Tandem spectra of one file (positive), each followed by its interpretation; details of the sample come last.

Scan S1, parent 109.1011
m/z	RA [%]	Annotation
53.039	17	C4H5+ loss of C4H8
55.054	5	C4H7+ loss of C4H6
65.039	4
67.054	100	C5H7+ loss of C3H6
68.058	4
69.070	2
77.999	7
79.054	18	C6H7+ loss of C2H6
81.033	11
81.070	45	C6H9+ loss of C2H4
82.065	3
86.006	7
87.004	92
91.054	3
92.049	4
96.009	11
107.085	3
109.101	80	precursor
-> Composition C8H13+; not identified further. Confidence 1.00. RT 2.6 min.

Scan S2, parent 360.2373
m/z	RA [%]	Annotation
62.060	4	C2H8NO+
81.070	7	C6H9+
84.081	5	C5H10N+
85.065	2
88.075	3	C4H10NO+
99.044	3	C5H7O2+
102.091	24	C5H12NO+
106.086	8	C4H12NO2+
115.039	6	C5H7O3+
123.117	23	C9H15+
146.117	66	C7H16NO2+
147.121	3
159.065	13	C7H11O4+
172.133	3	C9H18NO2+ loss of C9H16O4
220.118	16	C9H18NO5+ loss of C9H16O
260.149	34	C12H22NO5+ loss of C6H12O
319.080	2
360.237	100	precursor
-> Likely formula C18H33NO6 ([M+H]+, ion C18H34NO6+). Likely class: Fatty Acyls. Confidence 0.98. RT 2.6 min.
Structure candidates for C18H33NO6 [M+H]+, most likely first: COC(=O)CCC(=O)OCCOCCN1C(C)(C)CC(O)CC1(C)C (in silico): 13% | COC(=O)CCC(=O)OC1CC(C)(C)N(OCC(C)(C)O)C(C)(C)C1: 7% | not listed: 80%

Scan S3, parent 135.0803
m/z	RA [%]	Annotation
79.054	23	C6H7+ loss of C3H4O
91.054	8	C7H7+ loss of C2H4O
93.070	5	C7H9+ loss of C2H2O
95.049	3
107.049	100	C7H7O+ loss of C2H4
107.085	8	C8H11+ loss of CO
108.052	6
117.069	2
125.060	3
135.080	25	precursor
-> Composition C9H11O+; not identified further. Confidence 1.00. RT 2.7 min.

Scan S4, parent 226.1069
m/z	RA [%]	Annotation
55.054	8	C4H7+ loss of C7H9NO4
80.049	13	C5H6N+ loss of C6H10O4
83.049	6	C5H7O+ loss of C6H9NO3
101.060	25	C5H9O2+ loss of C6H7NO2
108.044	34	C6H6NO+ loss of C5H10O3
120.081	10	C8H10N+ loss of C3H6O4
122.060	11	C7H8NO+ loss of C4H8O3
123.044	4	C7H7O2+ loss of C4H9NO2
148.075	5	C9H10NO+ loss of C2H6O3
150.091	22	C9H12NO+ loss of C2H4O3
162.091	10	C10H12NO+ loss of CH2O2 + H2O
163.074	4
165.090	4
180.101	100	C10H14NO2+ loss of CH2O2
181.105	5
183.076	8
207.064	3
208.096	46	C11H14NO3+ loss of H2O
-> Likely formula C11H15NO4 ([M+H]+, ion C11H16NO4+). Confidence 1.00. RT 2.7 min.
Structure candidates for C11H15NO4 [M+H]+, most likely first: 5-[2-formyl-5-(hydroxymethyl)pyrrol-1-yl]pentanoic acid, O=Cc1ccc(CO)n1CCCCC(=O)O (in silico): 11% | not listed: 89%

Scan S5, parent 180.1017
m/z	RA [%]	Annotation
55.054	8	C4H7+ loss of C6H7NO2
80.049	33	C5H6N+ loss of C5H8O2
83.049	6	C5H7O+ loss of C5H7NO
93.070	5	C7H9+ loss of C3H5NO2
94.065	4	C6H8N+ loss of C4H6O2
101.060	16	C5H9O2+ loss of C5H5N
107.085	4	C8H11+ loss of C2H3NO2
117.070	3	C9H9+ loss of CH5NO2
120.044	5	C7H6NO+ loss of C3H8O
121.065	8	C8H9O+ loss of C2H5NO
121.101	6	C9H13+ loss of CHNO2
123.044	5	C7H7O2+ loss of C3H7N
123.080	3	C8H11O+ loss of C2H3NO
135.080	8	C9H11O+ loss of CH3NO
150.091	24	C9H12NO+ loss of CH2O
162.091	4	C10H12NO+ loss of H2O
163.075	7	C10H11O2+ loss of NH3
180.102	100	precursor
-> Composition C10H14NO2+; not identified further. Confidence 0.99. RT 2.7 min.

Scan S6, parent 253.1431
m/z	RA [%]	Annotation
109.065	6	C7H9O+ loss of C7H12O3
116.070	9
119.085	8	C9H11+ loss of C5H10O4
135.044	6	C8H7O2+ loss of C6H14O2
147.080	23	C10H11O+ loss of C4H10O3
161.132	52	C12H17+ loss of C2H4O4
171.116	16	C13H15+ loss of CH6O4
175.075	9	C11H11O2+ loss of C3H10O2
181.049	10	C9H9O4+ loss of C5H12
189.127	26	C13H17O+ loss of CH2O2 + H2O
193.086	7	C11H13O3+ loss of C3H8O
207.138	45	C13H19O2+ loss of CH2O2
211.144	10
235.060	6
235.096	12
235.133	6	C14H19O3+ loss of H2O
236.091	9
253.143	100	precursor
-> Formula C14H20O4 ([M+H]+), rings plus double bonds: 5. No structure assigned. RT 2.8 min.

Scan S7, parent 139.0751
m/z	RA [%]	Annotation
56.965	14
57.034	12	C3H5O+ loss of C5H6O
67.054	11	C5H7+ loss of C3H4O2
68.997	13	C3HO2+ loss of C5H10
79.054	12	C6H7+ loss of C2H4O2
83.049	17	C5H7O+ loss of C3H4O
91.054	15	C7H7+ loss of CH4O2
93.070	64	C7H9+ loss of CH2O2
95.049	15	C6H7O+ loss of C2H4O
95.085	12	C7H11+ loss of CO2
97.065	34	C6H9O+ loss of C2H2O
111.044	20	C6H7O2+ loss of C2H4
111.080	21	C7H11O+ loss of CO
116.966	37
120.044	32
121.028	22
121.065	28	C8H9O+ loss of H2O
139.075	100	precursor
-> Composition C8H11O2+; not identified further. Confidence 0.98. RT 2.8 min.

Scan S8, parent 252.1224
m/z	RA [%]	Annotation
145.028	16
177.054	100	C10H9O3+ loss of C3H9NO
178.058	5
235.060	3
252.123	12	precursor
-> Composition C13H18NO4+; not identified further. Likely class: Cinnamic acids and derivatives. Confidence 0.97. RT 2.8 min.

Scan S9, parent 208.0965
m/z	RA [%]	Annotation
55.054	8	C4H7+ loss of C7H7NO3
84.960	9
95.085	27	C7H11+ loss of C4H3NO3
101.060	14	C5H9O2+ loss of C6H5NO
107.085	6	C8H11+ loss of C3H3NO3
108.044	20	C6H6NO+ loss of C5H8O2
119.085	7	C9H11+ loss of C2H3NO3
120.081	100	C8H10N+ loss of C3H4O3
121.101	8	C9H13+ loss of C2HNO3
122.060	7	C7H8NO+ loss of C4H6O2
123.080	16	C8H11O+ loss of C3H3NO2
149.096	15	C10H13O+ loss of CHNO2
161.132	6
162.091	20	C10H12NO+ loss of CH2O2
166.086	33	C9H12NO2+ loss of C2H2O
180.102	13	C10H14NO2+ loss of CO
191.070	6	C11H11O3+ loss of NH3
208.096	11	precursor
-> Likely formula C11H13NO3 ([M+H]+, ion C11H14NO3+). Confidence 0.77. RT 2.9 min.
Structure candidates for C11H13NO3 [M+H]+, most likely first: N-acetylphenylalanine, CC(=O)NC(Cc1ccccc1)C(=O)O: 17% | not listed: 83%

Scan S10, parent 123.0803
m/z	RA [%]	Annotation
53.039	2	C4H5+ loss of C4H6O
55.018	3	C3H3O+ loss of C5H8
55.054	4	C4H7+ loss of C4H4O
67.054	42	C5H7+ loss of C3H4O
69.033	4	C4H5O+ loss of C4H6
79.018	3	C5H3O+ loss of C3H8
79.054	9	C6H7+ loss of C2H4O
80.049	18
81.070	17	C6H9+ loss of C2H2O
93.070	6	C7H9+ loss of CH2O
95.049	40	C6H7O+ loss of C2H4
95.085	52	C7H11+ loss of CO
96.044	13
96.052	3
96.089	3
105.070	22	C8H9+ loss of H2O
108.057	3
123.080	100	precursor
-> Composition C8H11O+; not identified further. Confidence 1.00. Co-elutes with S9, which gives this ion as a fragment: possibly formed in the source. RT 2.9 min.

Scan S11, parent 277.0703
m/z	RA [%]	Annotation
203.070	3
231.065	100	C13H11O4+ loss of CH2O2
232.068	9
233.080	3
249.075	3
259.060	15	C14H11O5+ loss of H2O
277.071	12	precursor
-> Composition C14H13O6+; not identified further. Confidence 1.00. RT 2.9 min.

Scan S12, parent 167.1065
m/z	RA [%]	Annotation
79.054	6	C6H7+ loss of C4H8O2
81.070	9	C6H9+ loss of C4H6O2
84.960	29
93.070	15	C7H9+ loss of C3H6O2
95.085	6	C7H11+ loss of C3H4O2
102.970	6
105.070	5	C8H9+ loss of C2H6O2
107.085	14	C8H11+ loss of C2H4O2
111.044	11	C6H7O2+ loss of C4H8
111.080	22	C7H11O+ loss of C3H4O
121.101	100	C9H13+ loss of CH2O2
122.104	7
123.080	6	C8H11O+ loss of C2H4O
123.117	6	C9H15+ loss of CO2
125.060	6	C7H9O2+ loss of C3H6
139.112	10	C9H15O+ loss of CO
149.096	16	C10H13O+ loss of H2O
167.106	45	precursor
-> Composition C10H15O2+; not identified further. Confidence 1.00. RT 2.9 min.

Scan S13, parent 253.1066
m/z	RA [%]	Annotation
95.049	25	C6H7O+ loss of C7H10O4
119.085	11	C9H11+ loss of C4H6O5
147.080	34	C10H11O+ loss of C3H6O4
161.096	12	C11H13O+ loss of C2H4O4
161.132	19
175.075	42	C11H11O2+ loss of C2H6O3
177.054	65	C10H9O3+ loss of C3H8O2
181.049	12	C9H9O4+ loss of C4H8O
189.091	30	C12H13O2+ loss of CH2O2 + H2O
189.127	14
191.070	22	C11H11O3+ loss of C2H6O2
193.049	32	C10H9O4+ loss of C3H8O
193.086	30	C11H13O3+ loss of C2H4O2
207.100	18	C12H15O3+ loss of CH2O2
207.137	19
217.086	100	C13H13O3+ loss of 2 H2O
235.096	63	C13H15O4+ loss of H2O
253.105	41	precursor
-> Likely formula C13H16O5 ([M+H]+, ion C13H17O5+). Confidence 0.92. RT 2.9 min.

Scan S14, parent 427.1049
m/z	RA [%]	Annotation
81.070	71	C6H9+
95.085	76	C7H11+
123.044	55	C7H7O2+
123.080	100	C8H11O+
131.052	30	C6H11OS+
167.034	41	C8H7O4+
169.049	46	C8H9O4+
187.078	28	C9H15O2S+
193.049	54	C10H9O4+
195.029	31	C9H7O5+
205.049	25	C11H9O4+
213.058	25	C10H13O3S+
231.069	37	C10H15O4S+ loss of C9H8O5
233.044	40	C12H9O5+ loss of C7H14O4S
259.063	66	C11H15O5S+ loss of C8H8O4
273.112	52	C16H17O4+ loss of C3H6O5S
291.122	77	C16H19O5+ loss of C3H4O4S
427.104	48	precursor
-> Composition C19H23O9S+; not identified further. Likely class: Macrolides and analogues. Confidence 0.99. RT 3.0 min.

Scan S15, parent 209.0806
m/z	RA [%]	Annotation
69.033	8	C4H5O+ loss of C7H8O3
79.054	7	C6H7+ loss of C5H6O4
83.013	10	C4H3O2+ loss of C7H10O2
83.049	8	C5H7O+ loss of C6H6O3
107.049	13	C7H7O+ loss of C4H6O3
109.028	3	C6H5O2+ loss of C5H8O2
111.044	9	C6H7O2+ loss of C5H6O2
125.023	36	C6H5O3+ loss of C5H8O
127.039	5	C6H7O3+ loss of C5H6O
135.044	4	C8H7O2+ loss of C3H6O2
135.080	3	C9H11O+ loss of C2H2O3
137.060	5	C8H9O2+ loss of C3H4O2
153.054	9	C8H9O3+ loss of C3H4O
163.075	4	C10H11O2+ loss of CH2O2
165.054	12	C9H9O3+ loss of C2H4O
167.070	5	C9H11O3+ loss of C2H2O
191.070	4	C11H11O3+ loss of H2O
209.080	100	precursor
-> Composition C11H13O4+; not identified further. Confidence 0.92. RT 3.0 min.

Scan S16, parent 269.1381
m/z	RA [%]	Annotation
93.070	49	C7H9+ loss of C7H12O5
119.085	38	C9H11+ loss of C5H10O5
127.039	36	C6H7O3+ loss of C8H14O2
131.085	28	C10H11+ loss of C4H10O5
139.075	23	C8H11O2+ loss of C6H10O3
141.054	20	C7H9O3+ loss of C7H12O2
155.070	23	C8H11O3+ loss of C6H10O2
159.080	18	C11H11O+ loss of C3H10O4
177.089	17
187.075	21	C12H11O2+ loss of C2H10O3
187.111	19	C13H15O+ loss of CH6O4
205.086	100	C12H13O3+ loss of C2H8O2
215.106	16	C14H15O2+ loss of 3 H2O
223.096	28	C12H15O4+ loss of C2H6O
233.081	32
233.117	30	C14H17O3+ loss of 2 H2O
251.127	24	C14H19O4+ loss of H2O
269.136	39	precursor
-> Composition C14H21O5+; not identified further. Confidence 1.00. RT 3.0 min.

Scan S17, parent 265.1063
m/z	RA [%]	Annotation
95.049	20	C6H7O+ loss of C8H10O4
97.065	16	C6H9O+ loss of C8H8O4
123.044	27	C7H7O2+ loss of C7H10O3
137.060	12	C8H9O2+ loss of C6H8O3
159.080	12	C11H11O+ loss of C3H6O4
163.075	10	C10H11O2+ loss of C4H6O3
168.078	15	C9H12O3+•
177.055	9	C10H9O3+ loss of C4H8O2
177.091	18	C11H13O2+ loss of C3H4O3
179.034	11	C9H7O4+ loss of C5H10O
191.070	9	C11H11O3+ loss of C3H6O2
197.044	14	C9H9O5+ loss of C5H8
201.091	11	C13H13O2+ loss of CH2O2 + H2O
205.086	39	C12H13O3+ loss of C2H4O2
219.101	21	C13H15O3+ loss of CH2O2
229.086	18	C14H13O3+ loss of 2 H2O
247.096	75	C14H15O4+ loss of H2O
265.105	100	precursor
-> Composition C14H17O5+; not identified further. Confidence 1.00. RT 3.0 min.

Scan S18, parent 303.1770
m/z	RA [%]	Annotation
95.049	13	C6H7O+
113.060	6	C6H9O2+ loss of C5H14N6O2
165.088	100	C6H9N6+ loss of C5H14O4
166.092	3
177.091	8
195.099	76
196.102	3
241.141	3
271.151	3
-> Composition C11H23N6O4+; not identified further. Confidence 0.90. RT 3.1 min.

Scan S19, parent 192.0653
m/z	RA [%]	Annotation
69.033	1	C4H5O+ loss of C6H5NO2
107.049	1	C7H7O+ loss of C3H3NO2
125.023	2	C6H5O3+ loss of C4H5N
163.038	1	C9H7O3+ loss of CH3N
163.075	1
165.054	2	C9H9O3+ loss of HCN
174.055	3	C10H8NO2+ loss of H2O
192.065	100	precursor
-> Likely formula C10H9NO3 ([M+H]+, ion C10H10NO3+). Confidence 0.86. RT 3.1 min.

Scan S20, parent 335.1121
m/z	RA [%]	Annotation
79.054	9	C6H7+
93.070	8	C7H9+
95.049	22	C6H7O+
105.070	12	C8H9+
107.049	7	C7H7O+
121.065	100	C8H9O+
122.068	12
133.065	12	C9H9O+
161.060	13	C10H9O2+ loss of C7H10O5
164.070	8
181.064	14	C13H9O+ loss of C4H10O6
209.059	16	C14H9O2+ loss of C3H10O5
213.091	8	C14H13O2+ loss of C3H6O5
226.062	7
241.086	56	C15H13O3+ loss of C2H6O4
273.111	8	C16H17O4+ loss of CH2O3
299.091	39	C17H15O5+ loss of 2 H2O
317.102	23	C17H17O6+ loss of H2O
-> Best ion formula, uncertain: C17H19O7+. Confidence 0.81. RT 3.3 min.

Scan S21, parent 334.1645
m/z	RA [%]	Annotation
79.054	9	C6H7+
81.033	6	C5H5O+
83.049	8	C5H7O+
93.070	7	C7H9+
95.049	20	C6H7O+
105.070	11	C8H9+
107.049	7	C7H7O+
109.065	5	C7H9O+
121.065	100	C8H9O+
122.068	5
133.065	13	C9H9O+
135.044	5	C8H7O2+ loss of C10H17NO3
135.080	8	C9H11O+ loss of C9H13NO4
161.059	13	C10H9O2+ loss of C8H15NO3
163.072	9
164.070	8	C9H10NO2+ loss of C9H14O3
316.154	5	C18H22NO4+ loss of H2O
334.164	20	precursor
-> Composition C18H24NO5+; not identified further. Confidence 1.00. RT 3.3 min.

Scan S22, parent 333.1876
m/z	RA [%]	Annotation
95.049	9	C6H7O+
111.080	6	C7H11O+
121.065	15	C8H9O+
139.075	6	C8H11O2+ loss of C4H14N6O3
163.072	100	C6H7N6+ loss of C6H18O5
165.088	8	C6H9N6+ loss of C6H16O5
177.088	9	C7H9N6+ loss of C5H16O5
195.099	17
207.099	5
225.109	46
239.125	12	C9H15N6O2+ loss of C3H10O3
247.060	3
259.096	4
271.151	3
287.091	3
289.106	4
301.162	3
315.030	3
-> Likely formula C12H24N6O5 ([M+H]+, ion C12H25N6O5+). Confidence 0.95. RT 3.3 min.
Structure candidates for C12H24N6O5 [M+H]+, most likely first: COCN(COC)c1nc(NCO)nc(N(COC)COC)n1: 47% | COCNc1nc(N(CO)COC)nc(N(COC)COC)n1: 30% | not listed: 23%

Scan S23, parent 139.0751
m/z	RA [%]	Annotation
55.018	18	C3H3O+ loss of C5H8O
55.054	24	C4H7+ loss of C4H4O2
67.054	7	C5H7+ loss of C3H4O2
69.033	5	C4H5O+ loss of C4H6O
69.070	6	C5H9+ loss of C3H2O2
79.054	19	C6H7+ loss of C2H4O2
81.070	5	C6H9+ loss of C2H2O2
83.049	100	C5H7O+ loss of C3H4O
83.085	6	C6H11+ loss of C2O2
91.054	11	C7H7+ loss of CH4O2
93.070	49	C7H9+ loss of CH2O2
95.049	27	C6H7O+ loss of C2H4O
97.065	81	C6H9O+ loss of C2H2O
111.044	24	C6H7O2+ loss of C2H4
111.080	89	C7H11O+ loss of CO
112.084	5
121.065	18	C8H9O+ loss of H2O
139.075	65	precursor
-> Composition C8H11O2+; not identified further. Confidence 0.99. RT 3.3 min.

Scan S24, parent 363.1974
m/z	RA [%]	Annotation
81.070	6	C6H9+
95.049	19	C6H7O+
105.070	6	C8H9+
107.049	5	C7H7O+
114.066	5	C4H8N3O+
133.065	7	C9H9O+
151.075	17	C9H11O2+
161.059	7
163.072	100	C6H7N6+
177.088	70	C7H9N6+ loss of C6H18O6
207.099	87
225.109	14
239.125	22
261.037	8
269.135	36	C10H17N6O3+ loss of C3H10O3
283.151	5	C11H19N6O3+ loss of C2H8O3
287.146	6	C10H19N6O4+ loss of C3H8O2
345.089	10
-> Likely formula C13H26N6O6 ([M+H]+, ion C13H27N6O6+). Likely class: Organonitrogen compounds. Confidence 0.91. RT 3.4 min.
Structure candidates for C13H26N6O6 [M+H]+, most likely first: COCN(CO)c1nc(N(CO)COC)nc(N(COC)COC)n1: 46% | COCN(COC)c1nc(N(CO)CO)nc(N(COC)COC)n1: 23% | not listed: 31%

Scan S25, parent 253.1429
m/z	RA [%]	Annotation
67.054	16	C5H7+ loss of C9H14O4
85.065	16	C5H9O+ loss of C9H12O3
95.049	100	C6H7O+ loss of C8H14O3
107.085	9	C8H11+ loss of C6H10O4
113.060	12	C6H9O2+ loss of C8H12O2
137.060	65	C8H9O2+ loss of C6H12O2
165.091	9	C10H13O2+ loss of C4H8O2
167.070	27	C9H11O3+ loss of C5H10O
175.075	9	C11H11O2+ loss of C3H10O2
177.091	16	C11H13O2+ loss of C3H8O2
189.127	10	C13H17O+ loss of CH2O2 + H2O
193.086	36	C11H13O3+ loss of C3H8O
207.138	16	C13H19O2+ loss of CH2O2
217.122	17	C14H17O2+ loss of 2 H2O
221.081	14
235.097	7
235.132	24	C14H19O3+ loss of H2O
253.143	13	precursor
-> Likely formula C14H20O4 ([M+H]+, ion C14H21O4+). Confidence 0.88. RT 3.4 min.

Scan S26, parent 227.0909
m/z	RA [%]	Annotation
71.049	4	C4H7O+ loss of C7H8O4
107.085	4	C8H11+ loss of C3H4O5
109.065	4
125.060	15	C7H9O2+ loss of C4H6O3
141.054	4
153.054	78	C8H9O3+ loss of C3H6O2
163.111	4
165.088	5
167.070	9	C9H11O3+ loss of C2H4O2
170.057	100	C8H10O4+•
171.061	5
185.081	67	C9H13O4+ loss of C2H2O
185.116	6
191.106	6
198.067	7
199.075	8
209.117	7
212.050	8
-> Likely formula C11H14O5 ([M+H]+, ion C11H15O5+). Confidence 0.92. RT 3.5 min.
Structure candidates for C11H14O5 [M+H]+, most likely first: 3,4,5-trimethoxyphenyl acetate, COc1cc(OC(C)=O)cc(OC)c1OC: 14% | 2,6-dimethoxy-1-acetonylquinol, COC1=CC(=O)C=C(OC)C1(O)CC(C)=O: 7% | (4-hydroxy-3,5-dimethoxy-2-methylphenyl) acetate, COc1cc(OC(C)=O)c(C)c(OC)c1O: 6% | (2,4,5-trimethoxyphenyl) acetate, COc1cc(OC)c(OC(C)=O)cc1OC: 5% | 2,4,6-Trimethoxyphenyl acetate, COc1cc(OC)c(OC(C)=O)c(OC)c1: 5% | not listed: 63%

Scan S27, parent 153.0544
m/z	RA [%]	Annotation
67.054	3
69.033	4	C4H5O+ loss of C4H4O2
79.054	4
83.049	3
93.070	3
95.013	3
97.065	3
107.049	3
107.085	6
110.036	28	C6H6O2+•
110.060	11
111.044	7	C6H7O2+ loss of C2H2O
111.080	4
125.060	100	C7H9O2+ loss of CO
125.096	3
126.063	5
135.080	4
153.054	61	precursor
-> Composition C8H9O3+; not identified further. Confidence 1.00. RT 3.5 min.

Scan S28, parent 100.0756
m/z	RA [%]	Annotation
53.039	1
55.054	45	C4H7+ loss of CH3NO
56.058	1
57.070	42	C4H9+ loss of HNCO
58.029	1
58.073	1
72.081	3	C4H10N+ loss of CO
81.070	2
82.065	1
83.049	42	C5H7O+ loss of NH3
84.052	1
100.076	100	precursor
-> Composition C5H10NO+; not identified further. Confidence 1.00. RT 3.5 min.

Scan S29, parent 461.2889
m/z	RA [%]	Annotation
67.054	17	C5H7+
85.065	72	C5H9O+
95.049	18	C6H7O+
97.065	22	C6H9O+
113.059	72	C6H9O2+
265.158	21
283.169	14	C19H23O2+ loss of C8H18O4
295.205	38	C21H27O+ loss of C6H14O5
301.179	38	C19H25O3+ loss of C8H16O3
313.216	49	C21H29O2+ loss of C6H12O4
331.229	10
367.226	10	C24H31O3+ loss of C3H10O3
385.236	31	C24H33O4+ loss of C3H8O2
407.257	20	C27H35O3+ loss of 3 H2O
425.267	31	C27H37O4+ loss of 2 H2O
443.278	100	C27H39O5+ loss of H2O
444.281	17
461.289	71	precursor
-> Composition C27H41O6+; not identified further. Confidence 1.00. RT 3.6 min.

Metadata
Source given for the study: Alternaria
MS platform: Q Exactive
Study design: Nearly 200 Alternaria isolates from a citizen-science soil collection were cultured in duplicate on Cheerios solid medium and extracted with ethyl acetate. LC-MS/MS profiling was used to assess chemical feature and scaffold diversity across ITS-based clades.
Extract: ethyl acetate
Time: 3 weeks
Material: fungal culture extract
Method: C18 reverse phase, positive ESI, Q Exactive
Study: Chemical and Genetic Fungal Diversity
Repository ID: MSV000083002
